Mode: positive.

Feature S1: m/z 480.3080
339.2898 52 C21H39O3+
308.2949 73 C20H38NO+
135.1155 59 C10H15+
109.1011 22
107.0842 24
98.9828 26
97.1010 65 C7H13+
95.0845 33
93.0692 38
83.0857 147 C6H11+
81.0691 23
71.0847 26
71.0489 30
69.0698 194 C5H9+
67.0539 44 C5H7+
62.0591 107 C2H8NO+
57.0694 80 C4H9+
57.0328 62 C3H5O+
55.0538 136 C4H7+
44.0490 999 C2H6N+
43.0540 28
Interpretation: The ion is C23H47NO7P+. Estimated probability 1.00. tR 653 s.

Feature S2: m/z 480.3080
480.3083 999 C23H47NO7P+ (precursor)
463.3036 14
462.2979 462 C23H45NO6P+ (loss of H2O)
419.2554 59 C21H40O6P+ (loss of C2H7NO)
340.2922 34
339.2895 625 C21H39O3+
308.2945 27 C20H38NO+
216.0627 23
155.0101 14
62.0596 191 C2H8NO+
44.0491 245 C2H6N+
Interpretation: LPE 18:1, C23H46NO7P, [M+H]+; lysophosphatidylethanolamine by its class-specific fragments. The chain is known only by its carbons and double bonds. tR 654 s.

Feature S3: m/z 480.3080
480.3105 28 C23H47NO7P+ (precursor)
419.2545 23
339.2897 999 C21H39O3+
308.2950 69 C20H38NO+
265.2520 31
155.0101 75 C3H8O5P+
142.0261 26
109.1012 21
62.0593 135 C2H8NO+
44.0492 784 C2H6N+
Interpretation: Fragments are those of a lysophosphatidylethanolamine. Mass fits LPE 18:1, C23H46NO7P, as [M+H]+. tR 654 s.

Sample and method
Species: Aspergillus section Flavi
Acquired on: Agilent Quadrupole Time-of-Flight LC/MS
Medium: Czapek yeast agar (CYA)
Time: 7 days
Material: agar culture plugs
Extract: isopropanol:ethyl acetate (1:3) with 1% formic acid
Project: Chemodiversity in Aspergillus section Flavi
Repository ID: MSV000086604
